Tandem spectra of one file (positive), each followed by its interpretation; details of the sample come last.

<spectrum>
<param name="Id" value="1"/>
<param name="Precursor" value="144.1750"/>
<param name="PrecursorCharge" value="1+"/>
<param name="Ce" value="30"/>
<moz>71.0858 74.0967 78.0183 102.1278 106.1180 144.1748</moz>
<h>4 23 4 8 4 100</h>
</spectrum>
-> C9H22N+; most likely C9H21N as [M+H]+. No structure assigned. Eluted at 12.6 min.
Ranked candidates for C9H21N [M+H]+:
  Tripropylamine, CCCN(CCC)CCC: 33%
  N-methyl-N-propan-2-ylpentan-3-amine, CCC(CC)N(C)C(C)C: 8%
  N-methyl-N-propan-2-ylpentan-2-amine, CCCC(C)N(C)C(C)C: 4%
  none of these: 55%
Peak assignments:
  m/z 71.0858 C5H11+ (C4H11N lost)
  m/z 74.0967 C4H12N+ (C5H10 lost)
  m/z 102.1278 C6H16N+ (C3H6 lost)
  m/z 144.1748 C9H22N+ (precursor)

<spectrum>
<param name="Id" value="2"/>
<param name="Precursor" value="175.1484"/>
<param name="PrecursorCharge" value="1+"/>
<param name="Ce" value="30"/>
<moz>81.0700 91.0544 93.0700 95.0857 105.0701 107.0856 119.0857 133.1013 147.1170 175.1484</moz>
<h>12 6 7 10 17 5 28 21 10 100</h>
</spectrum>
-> The ion is C13H19+. Eluted at 11.7 min.
Peak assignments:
  m/z 81.0700 C6H9+ (C7H10 lost)
  m/z 91.0544 C7H7+ (C6H12 lost)
  m/z 93.0700 C7H9+ (C6H10 lost)
  m/z 95.0857 C7H11+ (C6H8 lost)
  m/z 105.0701 C8H9+ (C5H10 lost)
  m/z 107.0856 C8H11+ (C5H8 lost)
  m/z 119.0857 C9H11+ (C4H8 lost)
  m/z 133.1013 C10H13+ (C3H6 lost)
  m/z 147.1170 C11H15+ (C2H4 lost)
  m/z 175.1484 C13H19+ (precursor)

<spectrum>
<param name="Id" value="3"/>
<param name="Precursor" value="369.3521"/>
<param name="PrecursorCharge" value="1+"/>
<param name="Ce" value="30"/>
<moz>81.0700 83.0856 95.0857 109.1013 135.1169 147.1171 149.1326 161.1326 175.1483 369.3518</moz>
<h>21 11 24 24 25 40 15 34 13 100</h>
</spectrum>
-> The ion is C27H45+. Eluted at 11.7 min.
Peak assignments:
  m/z 81.0700 C6H9+
  m/z 83.0856 C6H11+
  m/z 95.0857 C7H11+
  m/z 109.1013 C8H13+
  m/z 135.1169 C10H15+
  m/z 147.1171 C11H15+
  m/z 149.1326 C11H17+
  m/z 161.1326 C12H17+
  m/z 175.1483 C13H19+
  m/z 369.3518 C27H45+ (precursor)

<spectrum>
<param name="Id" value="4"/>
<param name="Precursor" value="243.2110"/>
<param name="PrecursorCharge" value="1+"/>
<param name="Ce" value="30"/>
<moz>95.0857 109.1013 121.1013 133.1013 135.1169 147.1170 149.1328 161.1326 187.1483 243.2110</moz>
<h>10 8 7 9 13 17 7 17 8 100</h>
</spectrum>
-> The ion is C18H27+. Eluted at 11.7 min.
Peak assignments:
  m/z 95.0857 C7H11+
  m/z 109.1013 C8H13+
  m/z 121.1013 C9H13+
  m/z 133.1013 C10H13+
  m/z 135.1169 C10H15+
  m/z 147.1170 C11H15+ (C7H12 lost)
  m/z 149.1328 C11H17+ (C7H10 lost)
  m/z 161.1326 C12H17+ (C6H10 lost)
  m/z 187.1483 C14H19+ (C4H8 lost)
  m/z 243.2110 C18H27+ (precursor)

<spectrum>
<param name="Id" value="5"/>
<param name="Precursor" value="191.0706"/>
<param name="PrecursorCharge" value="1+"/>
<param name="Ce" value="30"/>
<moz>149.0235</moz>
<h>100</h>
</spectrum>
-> The ion is C11H11O3+. Eluted at 12.5 min.
Ranked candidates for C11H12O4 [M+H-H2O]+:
  2-propoxycarbonylbenzoic acid, CCCOC(=O)c1ccccc1C(=O)O: 40%
  none of these: 60%
Peak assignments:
  m/z 149.0235 C8H5O3+ (C3H6 lost)

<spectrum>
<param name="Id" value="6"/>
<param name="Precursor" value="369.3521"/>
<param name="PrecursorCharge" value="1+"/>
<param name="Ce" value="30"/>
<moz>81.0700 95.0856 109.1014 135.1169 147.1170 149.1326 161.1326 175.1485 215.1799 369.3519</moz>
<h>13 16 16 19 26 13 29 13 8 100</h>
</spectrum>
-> The ion is C27H45+. Eluted at 12.4 min.
Peak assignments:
  m/z 81.0700 C6H9+
  m/z 95.0856 C7H11+
  m/z 109.1014 C8H13+
  m/z 135.1169 C10H15+
  m/z 147.1170 C11H15+
  m/z 149.1326 C11H17+
  m/z 161.1326 C12H17+
  m/z 175.1485 C13H19+
  m/z 215.1799 C16H23+
  m/z 369.3519 C27H45+ (precursor)

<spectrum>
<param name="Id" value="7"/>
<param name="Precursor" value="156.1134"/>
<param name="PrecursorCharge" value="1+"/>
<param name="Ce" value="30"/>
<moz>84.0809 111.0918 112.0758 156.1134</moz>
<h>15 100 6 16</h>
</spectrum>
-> C7H14N3O+; most likely C7H13N3O as [M+H]+. No structure assigned. Eluted at 12.7 min.
Peak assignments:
  m/z 84.0809 C5H10N+ (C2H4N2O lost)
  m/z 111.0918 C6H11N2+ (CH3NO lost)
  m/z 112.0758 C6H10NO+ (CH4N2 lost)
  m/z 156.1134 C7H14N3O+ (precursor)

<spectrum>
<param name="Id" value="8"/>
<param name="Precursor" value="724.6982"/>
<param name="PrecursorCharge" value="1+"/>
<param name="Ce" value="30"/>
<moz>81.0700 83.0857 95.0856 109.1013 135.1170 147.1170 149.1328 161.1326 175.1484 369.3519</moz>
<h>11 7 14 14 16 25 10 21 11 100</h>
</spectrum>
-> [M+NH4]+ of CE 22:1, C49H86O2 (rule-based lipid annotation). Eluted at 11.7 min.
Peak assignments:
  m/z 81.0700 C6H9+
  m/z 83.0857 C6H11+
  m/z 95.0856 C7H11+
  m/z 109.1013 C8H13+
  m/z 135.1170 C10H15+
  m/z 147.1170 C11H15+
  m/z 149.1328 C11H17+
  m/z 161.1326 C12H17+
  m/z 175.1484 C13H19+
  m/z 369.3519 C27H45+

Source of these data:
Organism or sample type: Arabidopsis thaliana
MS platform: Thermo Q Exactive HF hybrid Orbitrap
Method: lipidomics, CSH C18, positive mode
Material: plant tissue
Title: Arabidopsis Nit1 knockout metabolomics
Accession: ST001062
